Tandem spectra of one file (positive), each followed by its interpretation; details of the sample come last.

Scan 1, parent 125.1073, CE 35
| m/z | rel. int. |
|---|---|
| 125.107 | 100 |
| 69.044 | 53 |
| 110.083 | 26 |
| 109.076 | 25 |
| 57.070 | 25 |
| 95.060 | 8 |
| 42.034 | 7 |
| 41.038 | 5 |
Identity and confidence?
Ion formula C7H13N2+; adduct and structure open. Class: Azoles. May be an in-source fragment. RT 1.5 min.
Peaks:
  125.107 C7H13N2+ precursor
  109.076 C6H9N2+ loss of CH4
  95.060 C5H7N2+ loss of C2H6
  69.044 C3H5N2+ loss of C4H8
  57.070 C4H9+ loss of C3H4N2
  42.034 C2H4N+ loss of C5H9N
  41.038 C3H5+ loss of C4H8N2

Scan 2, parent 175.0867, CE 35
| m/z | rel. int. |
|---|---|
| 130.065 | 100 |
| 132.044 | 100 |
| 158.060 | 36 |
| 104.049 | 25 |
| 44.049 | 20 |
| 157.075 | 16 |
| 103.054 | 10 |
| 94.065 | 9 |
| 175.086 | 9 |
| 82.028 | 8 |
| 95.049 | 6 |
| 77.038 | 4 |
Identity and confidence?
Ion formula C10H11N2O+; adduct and structure open. May be an in-source fragment. RT 1.4 min.
Peaks:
  175.086 C10H11N2O+ precursor
  158.060 C10H8NO+ loss of NH3
  157.075 C10H9N2+ loss of H2O
  132.044 C8H6NO+ loss of C2H5N
  130.065 C9H8N+ loss of CH3NO
  104.049 C7H6N+ loss of C3H5NO
  103.054 C8H7+ loss of C2H4N2O
  95.049 C6H7O+ loss of C4H4N2
  94.065 C6H8N+ loss of C4H3NO
  82.028 C4H4NO+ loss of C6H7N
  77.038 C6H5+ loss of C4H6N2O
  44.049 C2H6N+

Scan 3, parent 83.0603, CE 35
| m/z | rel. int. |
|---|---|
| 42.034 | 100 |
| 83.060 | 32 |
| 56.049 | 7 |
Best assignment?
Ion formula C4H7N2+; adduct and structure open. RT 1.4 min.
Peaks:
  83.060 C4H7N2+ precursor
  56.049 C3H6N+ loss of HCN
  42.034 C2H4N+ loss of C2H3N

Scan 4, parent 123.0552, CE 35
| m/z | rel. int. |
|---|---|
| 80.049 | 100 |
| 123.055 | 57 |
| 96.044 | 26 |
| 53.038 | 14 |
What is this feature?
[M+H]+ of Nicotinamide (C6H6N2O); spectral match. NC(=O)c1cccnc1. Belongs to Organoheterocyclic compounds / Pyridines and derivatives. RT 1.6 min.
Peaks:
  123.055 C6H7N2O+ precursor
  96.044 C5H6NO+ loss of HCN
  80.049 C5H6N+ loss of HNCO
  53.038 C4H5+ loss of C2H2N2O

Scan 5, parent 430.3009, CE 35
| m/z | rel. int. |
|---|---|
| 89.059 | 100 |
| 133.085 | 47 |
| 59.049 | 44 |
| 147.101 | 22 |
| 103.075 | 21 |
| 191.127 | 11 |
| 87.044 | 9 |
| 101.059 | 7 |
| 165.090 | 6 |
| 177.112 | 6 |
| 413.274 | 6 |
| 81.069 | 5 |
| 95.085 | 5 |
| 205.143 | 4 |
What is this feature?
Likely formula C19H40O9 ([M+NH4]+, ion C19H44NO9+). Class: Organooxygen compounds. RT 1.4 min.
Peaks:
  413.274 C19H41O9+ loss of NH3
  205.143 C10H21O4+
  191.127 C9H19O4+
  177.112 C8H17O4+
  165.090 C10H13O2+
  147.101 C7H15O3+
  133.085 C6H13O3+
  103.075 C5H11O2+
  101.059 C5H9O2+
  95.085 C7H11+
  89.059 C4H9O2+
  87.044 C4H7O2+
  81.069 C6H9+
  59.049 C3H7O+

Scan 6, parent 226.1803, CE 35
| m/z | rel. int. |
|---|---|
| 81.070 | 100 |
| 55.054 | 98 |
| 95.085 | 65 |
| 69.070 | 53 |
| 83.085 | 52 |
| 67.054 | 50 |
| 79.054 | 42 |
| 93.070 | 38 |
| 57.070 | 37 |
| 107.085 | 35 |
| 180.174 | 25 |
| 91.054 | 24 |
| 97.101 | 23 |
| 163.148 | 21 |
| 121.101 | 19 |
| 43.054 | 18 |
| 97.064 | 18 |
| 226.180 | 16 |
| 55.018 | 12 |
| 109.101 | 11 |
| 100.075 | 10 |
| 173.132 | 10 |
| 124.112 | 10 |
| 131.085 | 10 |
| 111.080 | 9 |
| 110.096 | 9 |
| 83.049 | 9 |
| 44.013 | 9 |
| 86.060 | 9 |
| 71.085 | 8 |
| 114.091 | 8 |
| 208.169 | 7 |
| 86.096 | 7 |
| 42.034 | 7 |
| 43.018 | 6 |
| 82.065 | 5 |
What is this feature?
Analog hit: FA 13:1;O2 | [M+H-H2O]+ | delta -0.9840 | +HN -O. That gives C13H24NO2+. Likely change: O replaced by NH (such as acid to amide). The scaffold is a hypothesis. RT 1.5 min.
Peaks:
  226.180 C13H24NO2+ precursor
  180.174 C12H22N+ loss of CH2O2
  163.148 C12H19+ loss of CH5NO2
  124.112 C8H14N+
  121.101 C9H13+
  114.091 C6H12NO+
  111.080 C7H11O+
  110.096 C7H12N+
  109.101 C8H13+
  107.085 C8H11+
  100.075 C5H10NO+
  97.101 C7H13+
  97.064 C6H9O+
  95.085 C7H11+
  93.070 C7H9+
  83.085 C6H11+
  83.049 C5H7O+
  82.065 C5H8N+
  81.070 C6H9+
  79.054 C6H7+
  71.085 C5H11+
  69.070 C5H9+
  67.054 C5H7+
  57.070 C4H9+
  55.054 C4H7+
  55.018 C3H3O+

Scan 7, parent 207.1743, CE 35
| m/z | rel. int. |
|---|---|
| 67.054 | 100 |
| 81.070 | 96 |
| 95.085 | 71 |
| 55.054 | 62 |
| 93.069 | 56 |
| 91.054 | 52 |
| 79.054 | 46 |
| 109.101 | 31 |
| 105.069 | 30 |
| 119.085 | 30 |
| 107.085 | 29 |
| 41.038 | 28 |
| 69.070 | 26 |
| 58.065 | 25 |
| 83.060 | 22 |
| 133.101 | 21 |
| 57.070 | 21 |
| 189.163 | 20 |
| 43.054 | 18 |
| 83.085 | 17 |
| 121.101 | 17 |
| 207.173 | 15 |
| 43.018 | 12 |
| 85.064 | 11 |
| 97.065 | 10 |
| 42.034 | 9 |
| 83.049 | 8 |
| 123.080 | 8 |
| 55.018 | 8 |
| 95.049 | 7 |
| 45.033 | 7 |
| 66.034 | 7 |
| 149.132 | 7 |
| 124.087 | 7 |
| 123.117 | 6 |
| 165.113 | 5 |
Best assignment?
Ion formula C14H23O+; adduct and structure open. RT 1.4 min.
Peaks:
  207.173 C14H23O+ precursor
  189.163 C14H21+ loss of H2O
  149.132 C11H17+ loss of C3H6O
  133.101 C10H13+ loss of C4H10O
  123.117 C9H15+ loss of C5H8O
  123.080 C8H11O+ loss of C6H12
  121.101 C9H13+ loss of C5H10O
  119.085 C9H11+ loss of C5H12O
  109.101 C8H13+ loss of C6H10O
  107.085 C8H11+
  105.069 C8H9+
  97.065 C6H9O+
  95.085 C7H11+
  95.049 C6H7O+
  93.069 C7H9+
  91.054 C7H7+
  85.064 C5H9O+
  83.085 C6H11+
  83.049 C5H7O+
  81.070 C6H9+
  79.054 C6H7+
  69.070 C5H9+
  67.054 C5H7+
  57.070 C4H9+
  55.054 C4H7+
  55.018 C3H3O+
  45.033 C2H5O+
  43.054 C3H7+
  43.018 C2H3O+
  41.038 C3H5+

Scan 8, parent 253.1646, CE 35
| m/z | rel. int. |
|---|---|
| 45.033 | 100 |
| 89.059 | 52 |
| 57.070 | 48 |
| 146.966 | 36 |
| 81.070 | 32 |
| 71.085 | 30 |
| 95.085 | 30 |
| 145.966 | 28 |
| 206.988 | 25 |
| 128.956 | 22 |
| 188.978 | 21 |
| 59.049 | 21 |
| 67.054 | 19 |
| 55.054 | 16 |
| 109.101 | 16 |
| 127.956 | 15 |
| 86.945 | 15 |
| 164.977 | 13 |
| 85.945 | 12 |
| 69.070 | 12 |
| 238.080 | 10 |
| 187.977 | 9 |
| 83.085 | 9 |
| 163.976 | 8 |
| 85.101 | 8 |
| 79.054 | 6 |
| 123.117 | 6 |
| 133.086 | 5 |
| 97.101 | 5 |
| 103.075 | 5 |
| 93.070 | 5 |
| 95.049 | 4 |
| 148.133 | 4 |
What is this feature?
Likely formula C11H24O6 ([M+H]+, ion C11H25O6+). RT 1.5 min.
Peaks:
  133.086 C6H13O3+
  123.117 C9H15+
  109.101 C8H13+
  103.075 C5H11O2+
  97.101 C7H13+
  95.085 C7H11+
  95.049 C6H7O+
  93.070 C7H9+
  89.059 C4H9O2+
  85.101 C6H13+
  83.085 C6H11+
  81.070 C6H9+
  79.054 C6H7+
  71.085 C5H11+
  69.070 C5H9+
  67.054 C5H7+
  59.049 C3H7O+
  57.070 C4H9+
  55.054 C4H7+
  45.033 C2H5O+

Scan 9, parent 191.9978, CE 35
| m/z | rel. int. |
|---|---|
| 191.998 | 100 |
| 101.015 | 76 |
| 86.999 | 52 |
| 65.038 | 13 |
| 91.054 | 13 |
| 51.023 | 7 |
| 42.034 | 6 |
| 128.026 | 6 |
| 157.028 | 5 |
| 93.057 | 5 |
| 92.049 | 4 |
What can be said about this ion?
Ion formula C7H8Cl2NO+; adduct and structure open. RT 1.4 min.
Peaks:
  191.998 C7H8Cl2NO+ precursor
  128.026 C6H7ClN+ loss of CHClO
  101.015 C5H6Cl+ loss of C2H2ClNO
  92.049 C6H6N+ loss of CH2Cl2O
  91.054 C7H7+
  86.999 C4H4Cl+
  65.038 C5H5+
  51.023 C4H3+
  42.034 C2H4N+

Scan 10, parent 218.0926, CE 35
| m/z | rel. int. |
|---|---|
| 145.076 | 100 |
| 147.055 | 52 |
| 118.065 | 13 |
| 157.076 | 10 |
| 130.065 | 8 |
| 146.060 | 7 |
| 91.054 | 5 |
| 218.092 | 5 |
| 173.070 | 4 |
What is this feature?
Likely formula C11H11N3O2 ([M+H]+, ion C11H12N3O2+). RT 1.7 min.
Peaks:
  218.092 C11H12N3O2+ precursor
  173.070 C10H9N2O+ loss of CH3NO
  157.076 C10H9N2+ loss of CH3NO2
  147.055 C8H7N2O+ loss of C3H5NO
  146.060 C9H8NO+ loss of C2H4N2O
  145.076 C9H9N2+ loss of C2H3NO2
  130.065 C9H8N+ loss of C2H4N2O2
  118.065 C8H8N+
  91.054 C7H7+

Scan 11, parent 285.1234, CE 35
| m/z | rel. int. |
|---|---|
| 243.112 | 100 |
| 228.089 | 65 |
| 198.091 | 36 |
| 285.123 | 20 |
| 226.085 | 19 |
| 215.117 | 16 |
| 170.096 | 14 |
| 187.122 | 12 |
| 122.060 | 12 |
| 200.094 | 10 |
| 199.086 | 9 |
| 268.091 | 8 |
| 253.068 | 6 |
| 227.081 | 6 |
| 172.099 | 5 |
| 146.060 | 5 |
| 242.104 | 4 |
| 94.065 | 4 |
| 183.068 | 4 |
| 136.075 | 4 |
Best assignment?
Likely formula C16H16N2O3 ([M+H]+, ion C16H17N2O3+). RT 1.4 min.
Peaks:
  285.123 C16H17N2O3+ precursor
  243.112 C14H15N2O2+ loss of C2H2O
  228.089 C13H12N2O2+•
  227.081 C13H11N2O2+ loss of C3H6O
  226.085 C14H12NO2+ loss of C2H5NO
  215.117 C13H15N2O+ loss of C3H2O2
  199.086 C12H11N2O+ loss of C4H6O2
  198.091 C13H12NO+ loss of C3H5NO2
  187.122 C12H15N2+ loss of C4H2O3
  170.096 C12H12N+
  146.060 C9H8NO+
  136.075 C8H10NO+
  122.060 C7H8NO+
  94.065 C6H8N+

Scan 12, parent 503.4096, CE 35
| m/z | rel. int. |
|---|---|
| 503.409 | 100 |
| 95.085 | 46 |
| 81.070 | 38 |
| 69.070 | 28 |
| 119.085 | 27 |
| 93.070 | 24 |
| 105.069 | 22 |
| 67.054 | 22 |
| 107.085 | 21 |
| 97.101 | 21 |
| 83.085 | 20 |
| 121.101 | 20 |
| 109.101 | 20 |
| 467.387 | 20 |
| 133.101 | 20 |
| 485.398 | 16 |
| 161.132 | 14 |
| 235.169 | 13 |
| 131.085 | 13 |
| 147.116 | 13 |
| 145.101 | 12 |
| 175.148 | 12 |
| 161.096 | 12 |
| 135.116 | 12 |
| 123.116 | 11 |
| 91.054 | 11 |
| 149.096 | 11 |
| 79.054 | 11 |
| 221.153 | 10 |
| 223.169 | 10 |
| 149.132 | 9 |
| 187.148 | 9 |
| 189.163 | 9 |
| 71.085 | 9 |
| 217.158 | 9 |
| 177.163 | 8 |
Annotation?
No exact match. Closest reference: Panaxatriol, CC1(C)CCCC(C)(C2CCC3(C)C2C(O)CC2C4(C)CCC(O)C(C)(C)C4C(O)CC23C)O1 ([M+H-H2O]+ 459.3833), shifted by +44.0262 (+C2H4O). Ion formula C32H55O4+. Treat the relationship as a lead only. RT 1.4 min.
Peaks:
  503.409 C32H55O4+ precursor
  485.398 C32H53O3+ loss of H2O
  467.387 C32H51O2+ loss of 2 H2O
  217.158 C15H21O+
  189.163 C14H21+
  187.148 C14H19+
  177.163 C13H21+
  175.148 C13H19+
  161.132 C12H17+
  149.132 C11H17+
  149.096 C10H13O+
  147.116 C11H15+
  145.101 C11H13+
  135.116 C10H15+
  133.101 C10H13+
  131.085 C10H11+
  123.116 C9H15+
  121.101 C9H13+
  119.085 C9H11+
  109.101 C8H13+
  107.085 C8H11+
  105.069 C8H9+
  95.085 C7H11+
  93.070 C7H9+
  91.054 C7H7+
  83.085 C6H11+
  81.070 C6H9+
  79.054 C6H7+
  69.070 C5H9+
  67.054 C5H7+

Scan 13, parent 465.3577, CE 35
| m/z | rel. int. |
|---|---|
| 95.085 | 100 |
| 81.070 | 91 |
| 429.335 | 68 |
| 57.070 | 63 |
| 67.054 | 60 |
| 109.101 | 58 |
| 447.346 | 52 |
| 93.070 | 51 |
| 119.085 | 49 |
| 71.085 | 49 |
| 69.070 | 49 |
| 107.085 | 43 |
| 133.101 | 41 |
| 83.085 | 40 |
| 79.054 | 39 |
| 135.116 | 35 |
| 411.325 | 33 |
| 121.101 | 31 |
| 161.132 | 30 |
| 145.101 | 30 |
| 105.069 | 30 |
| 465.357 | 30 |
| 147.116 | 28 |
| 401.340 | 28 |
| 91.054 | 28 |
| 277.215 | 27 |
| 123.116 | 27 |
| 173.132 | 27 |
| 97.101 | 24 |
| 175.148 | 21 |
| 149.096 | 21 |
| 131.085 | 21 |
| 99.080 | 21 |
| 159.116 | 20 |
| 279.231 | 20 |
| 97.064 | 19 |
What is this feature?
Ion formula C28H49O5+; adduct and structure open. RT 1.4 min.
Peaks:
  465.357 C28H49O5+ precursor
  447.346 C28H47O4+ loss of H2O
  429.335 C28H45O3+ loss of 2 H2O
  411.325 C28H43O2+ loss of 3 H2O
  401.340 C27H45O2+ loss of CH2O2 + H2O
  279.231 C18H31O2+
  277.215 C18H29O2+
  175.148 C13H19+
  173.132 C13H17+
  161.132 C12H17+
  159.116 C12H15+
  149.096 C10H13O+
  147.116 C11H15+
  145.101 C11H13+
  135.116 C10H15+
  133.101 C10H13+
  131.085 C10H11+
  123.116 C9H15+
  121.101 C9H13+
  119.085 C9H11+
  109.101 C8H13+
  107.085 C8H11+
  105.069 C8H9+
  99.080 C6H11O+
  97.101 C7H13+
  97.064 C6H9O+
  95.085 C7H11+
  93.070 C7H9+
  91.054 C7H7+
  83.085 C6H11+
  81.070 C6H9+
  79.054 C6H7+
  71.085 C5H11+
  69.070 C5H9+
  67.054 C5H7+
  57.070 C4H9+

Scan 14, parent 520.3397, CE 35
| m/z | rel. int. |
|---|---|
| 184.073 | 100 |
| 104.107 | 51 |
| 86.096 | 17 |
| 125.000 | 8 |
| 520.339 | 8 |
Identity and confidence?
Fragments are those of a lysophosphatidylcholine. Mass fits LPC 18:2, C26H50NO7P, as [M+H]+. RT 1.7 min.
Peaks:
  520.339 C26H51NO7P+ precursor
  184.073 C5H15NO4P+
  125.000 C2H6O4P+
  104.107 C5H14NO+
  86.096 C5H12N+

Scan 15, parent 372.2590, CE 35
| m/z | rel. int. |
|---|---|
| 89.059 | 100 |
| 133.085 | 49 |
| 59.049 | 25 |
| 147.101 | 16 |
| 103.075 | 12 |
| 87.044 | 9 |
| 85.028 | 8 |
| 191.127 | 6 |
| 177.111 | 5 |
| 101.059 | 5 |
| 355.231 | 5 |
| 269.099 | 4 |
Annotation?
Likely formula C16H34O8 ([M+NH4]+, ion C16H38NO8+). Class: Organooxygen compounds. RT 1.4 min.
Peaks:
  355.231 C16H35O8+ loss of NH3
  191.127 C9H19O4+
  177.111 C8H17O4+
  147.101 C7H15O3+
  133.085 C6H13O3+
  103.075 C5H11O2+
  101.059 C5H9O2+
  89.059 C4H9O2+
  87.044 C4H7O2+
  85.028 C4H5O2+
  59.049 C3H7O+
Chance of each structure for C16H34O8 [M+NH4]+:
  COCCOCCOCCOCCOCCOCCOCCOC 8%
  CC(O)COC(C)COCCOCCOCCOCCOCCO (in silico) 6%
  OCCCOCCOCCOCCOCCOCCOCCCO 4%
  other 82%

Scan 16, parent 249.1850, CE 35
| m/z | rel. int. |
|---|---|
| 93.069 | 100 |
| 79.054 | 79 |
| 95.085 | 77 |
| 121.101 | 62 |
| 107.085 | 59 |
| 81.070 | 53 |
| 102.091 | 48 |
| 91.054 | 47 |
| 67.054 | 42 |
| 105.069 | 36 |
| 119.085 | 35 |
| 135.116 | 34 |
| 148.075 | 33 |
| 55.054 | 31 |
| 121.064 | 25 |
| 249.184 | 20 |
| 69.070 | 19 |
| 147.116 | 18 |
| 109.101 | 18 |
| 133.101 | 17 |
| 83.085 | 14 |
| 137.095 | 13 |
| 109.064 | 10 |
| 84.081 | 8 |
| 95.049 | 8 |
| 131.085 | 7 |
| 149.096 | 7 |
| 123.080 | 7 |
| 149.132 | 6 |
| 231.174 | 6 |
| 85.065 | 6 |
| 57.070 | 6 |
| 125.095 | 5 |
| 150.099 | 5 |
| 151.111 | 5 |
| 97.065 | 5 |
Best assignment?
Ion formula C16H25O2+; adduct and structure open. RT 1.6 min.
Peaks:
  249.184 C16H25O2+ precursor
  231.174 C16H23O+ loss of H2O
  151.111 C10H15O+ loss of C6H10O
  149.132 C11H17+
  149.096 C10H13O+
  147.116 C11H15+
  137.095 C9H13O+
  135.116 C10H15+
  133.101 C10H13+
  131.085 C10H11+
  125.095 C8H13O+
  123.080 C8H11O+
  121.101 C9H13+
  121.064 C8H9O+
  119.085 C9H11+
  109.101 C8H13+
  109.064 C7H9O+
  107.085 C8H11+
  105.069 C8H9+
  97.065 C6H9O+
  95.085 C7H11+
  95.049 C6H7O+
  93.069 C7H9+
  91.054 C7H7+
  85.065 C5H9O+
  83.085 C6H11+
  81.070 C6H9+
  79.054 C6H7+
  69.070 C5H9+
  67.054 C5H7+
  57.070 C4H9+
  55.054 C4H7+

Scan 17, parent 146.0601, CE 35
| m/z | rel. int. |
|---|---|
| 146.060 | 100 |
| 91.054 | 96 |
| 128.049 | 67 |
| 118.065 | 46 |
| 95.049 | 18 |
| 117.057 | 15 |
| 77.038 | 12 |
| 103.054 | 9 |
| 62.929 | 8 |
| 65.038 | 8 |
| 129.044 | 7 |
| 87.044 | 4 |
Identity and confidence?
Ion formula C9H8NO+; adduct and structure open. RT 1.4 min.
Peaks:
  146.060 C9H8NO+ precursor
  128.049 C9H6N+ loss of H2O
  118.065 C8H8N+ loss of CO
  117.057 C8H7N+•
  103.054 C8H7+ loss of HNCO
  91.054 C7H7+ loss of C2HNO
  77.038 C6H5+ loss of C3H3NO
  65.038 C5H5+ loss of C4H3NO

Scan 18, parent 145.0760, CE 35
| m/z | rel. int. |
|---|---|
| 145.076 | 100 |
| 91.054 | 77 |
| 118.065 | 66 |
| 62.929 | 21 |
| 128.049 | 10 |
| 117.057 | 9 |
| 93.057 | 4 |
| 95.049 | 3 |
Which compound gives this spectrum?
Ion formula C9H9N2+; adduct and structure open. RT 1.6 min.
Peaks:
  145.076 C9H9N2+ precursor
  128.049 C9H6N+ loss of NH3
  118.065 C8H8N+ loss of HCN
  117.057 C8H7N+•
  91.054 C7H7+ loss of C2H2N2

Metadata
Species: Homo sapiens
Instrument: Thermo Orbitrap Fusion Lumos Tribrid
Study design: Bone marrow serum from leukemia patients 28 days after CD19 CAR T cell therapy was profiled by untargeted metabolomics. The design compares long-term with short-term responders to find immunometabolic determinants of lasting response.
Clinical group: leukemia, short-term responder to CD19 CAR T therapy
Time: day 28 after CAR T infusion
Material: bone marrow serum
Treatment: CD19 CAR T cell therapy
Method: HILIC positive
Data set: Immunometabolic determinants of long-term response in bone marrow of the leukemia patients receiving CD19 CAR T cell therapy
